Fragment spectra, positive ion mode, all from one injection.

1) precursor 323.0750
85.029,7.50 = C4H5O2+
91.055,10.00 = C7H7+
105.070,5.60 = C8H9+
107.050,25.71 = C7H7O+
119.050,26.29 = C8H7O+
131.049,10.40 = C9H7O+
133.029,14.00 = C8H5O2+
133.065,15.10 = C9H9O+
147.044,100.00 = C9H7O2+
149.060,8.60 = C9H9O2+
161.022,17.40
161.060,21.50 = C10H9O2+
171.044,6.60 = C11H7O2+
177.055,7.10 = C10H9O3+
179.034,6.00 = C9H7O4+
185.042,17.10
187.039,9.60 = C11H7O3+
189.055,32.10 = C11H9O3+
199.039,12.00 = C12H7O3+
217.050,49.19 = C12H9O4+
263.055,43.99 = C13H11O6+
323.076,28.00 = C15H15O8+ (precursor)
Call: Likely formula C15H14O8 ([M+H]+, ion C15H15O8+). Confidence 0.98. Collision energy 27.5.
Ranked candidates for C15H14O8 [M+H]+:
- O=C1CC(c2ccc(O)cc2)C2(O1)C(=O)OC1C(O)COC12O 38%
- O=C1OC(CO)(C(=O)C=Cc2ccccc2O)C(=O)OC1CO 3%
- something else 59%

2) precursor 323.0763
91.055,6.30 = C7H7+
119.049,17.90 = C8H7O+
141.018,1.20
147.044,100.00 = C9H7O2+
148.047,2.10
230.058,1.20
323.078,4.90 = C15H15O8+ (precursor)
Call: Composition C15H15O8+; not identified further. Confidence 0.98. Collision energy 27.5.
Ranked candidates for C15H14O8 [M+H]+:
- O=C(C=Cc1ccc(O)cc1)OC1=C(O)C(C(O)CO)OC1=O 8%
- O=C(C=Cc1ccc(O)cc1)OC1=C(O)C(=O)OC1C(O)CO 5%
- something else 87%

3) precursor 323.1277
105.070,10.40 = C8H9+
133.065,7.50 = C9H9O+
137.060,23.80 = C8H9O2+
146.036,5.00
161.060,68.41 = C10H9O2+
199.075,11.30 = C13H11O2+
202.078,14.10 = C16H10+•
203.086,29.30 = C16H11+
219.081,10.10 = C16H11O+
220.088,11.20 = C16H12O+•
231.080,43.90 = C17H11O+
232.087,7.90
247.075,7.60 = C17H11O2+
248.083,21.80 = C17H12O2+•
259.076,33.30 = C18H11O2+
260.083,24.50 = C18H12O2+•
263.107,19.70 = C18H15O2+
275.071,5.00 = C18H11O3+
276.078,18.60 = C18H12O3+•
291.102,100.00 = C19H15O3+
292.108,8.20
323.128,70.80 = C20H19O4+ (precursor)
Call: Composition C20H19O4+; not identified further. Confidence 1.00. Collision energy 27.5.

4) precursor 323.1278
67.055,8.50 = C5H7+
69.034,28.81 = C4H5O+
81.034,12.30 = C5H5O+
81.071,13.60 = C6H9+
93.071,8.30 = C7H9+
95.086,8.30 = C7H11+
105.070,17.60 = C8H9+
137.060,17.80 = C8H9O2+
161.060,63.38 = C10H9O2+
202.078,15.80 = C16H10+•
203.086,26.39 = C16H11+
220.088,10.30 = C16H12O+•
231.080,43.41 = C17H11O+
232.088,8.10
237.148,8.90
248.083,20.61 = C17H12O2+•
259.076,36.69 = C18H11O2+
260.083,26.71 = C18H12O2+•
263.107,18.80 = C18H15O2+
276.078,18.51 = C18H12O3+•
291.101,100.00 = C19H15O3+
323.128,70.80 = C20H19O4+ (precursor)
Call: Composition C20H19O4+; not identified further. Confidence 1.00. Collision energy 27.5.

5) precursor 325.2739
55.055,18.90 = C4H7+
67.055,21.50 = C5H7+
69.071,100.00 = C5H9+
79.055,15.10 = C6H7+
81.071,62.89 = C6H9+
83.086,11.70 = C6H11+
93.071,24.60 = C7H9+
95.086,54.30 = C7H11+
105.070,11.30 = C8H9+
107.086,22.80 = C8H11+
109.102,36.79 = C8H13+
111.081,11.50 = C7H11O+
111.117,24.90 = C8H15+
121.102,23.60 = C9H13+
123.117,24.60 = C9H15+
135.117,16.50 = C10H15+
139.112,24.19 = C9H15O+
149.133,18.01 = C11H17+
163.039,27.81
289.252,12.20 = C20H33O+
307.263,58.98 = C20H35O2+
325.273,11.40 = C20H37O3+ (precursor)
Call: Composition C20H37O3+; not identified further. Confidence 0.99. Collision energy 27.5.

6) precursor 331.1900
81.071,8.80 = C6H9+
91.055,10.80 = C7H7+
93.070,14.50 = C7H9+
97.029,13.90 = C5H5O2+
98.985,31.30
105.070,35.11 = C8H9+
107.086,11.80 = C8H11+
119.086,49.39 = C9H11+
123.081,12.00 = C8H11O+
127.039,10.20 = C6H7O3+
133.065,100.00 = C9H9O+
133.101,26.90 = C10H13+
147.080,21.40 = C10H11O+
161.096,17.20 = C11H13O+
165.091,23.21 = C10H13O2+
179.106,18.01 = C11H15O2+
185.096,25.39 = C13H13O+
189.091,13.20 = C12H13O2+
207.101,23.90 = C12H15O3+
225.111,15.70
313.180,13.20 = C20H25O3+
331.189,12.60 = C20H27O4+ (precursor)
Call: Composition C20H27O4+; not identified further. Confidence 1.00. Collision energy 27.5.

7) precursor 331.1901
67.055,12.20 = C5H7+
69.034,7.10 = C4H5O+
79.055,28.71 = C6H7+
81.071,19.80 = C6H9+
83.050,7.30 = C5H7O+
91.055,6.50 = C7H7+
95.086,6.20 = C7H11+
97.065,12.60 = C6H9O+
98.985,53.91
105.070,15.10 = C8H9+
107.086,8.70 = C8H11+
111.044,54.30 = C6H7O2+
119.086,10.80 = C9H11+
125.060,95.80 = C7H9O2+
127.039,26.00 = C6H7O3+
133.101,6.60 = C10H13+
145.101,15.41 = C11H13+
159.117,8.60 = C12H15+
171.117,7.20 = C13H15+
189.128,7.10 = C13H17O+
313.179,7.30 = C20H25O3+
331.190,100.00 = C20H27O4+ (precursor)
Call: Composition C20H27O4+; not identified further. Confidence 1.00. Collision energy 27.5.

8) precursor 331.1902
81.071,35.01 = C6H9+
91.055,87.70 = C7H7+
93.071,30.30 = C7H9+
95.086,36.50 = C7H11+
98.985,71.92
105.070,100.00 = C8H9+
119.086,69.48 = C9H11+
127.039,49.10 = C6H7O3+
131.086,43.31 = C10H11+
133.101,33.11 = C10H13+
143.086,33.40 = C11H11+
145.101,45.51 = C11H13+
155.086,37.21 = C12H11+
157.101,34.20 = C12H13+
159.117,38.79 = C12H15+
169.101,37.70 = C13H13+
171.117,37.40 = C13H15+
173.133,39.50 = C13H17+
253.159,34.50 = C18H21O+
271.170,51.12 = C18H23O2+
313.180,40.70 = C20H25O3+
331.190,99.22 = C20H27O4+ (precursor)
Call: Composition C20H27O4+; not identified further. Confidence 0.99. Collision energy 27.5.

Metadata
Study organism: Solidago canadensis
Acquired on: Q Exactive
Title: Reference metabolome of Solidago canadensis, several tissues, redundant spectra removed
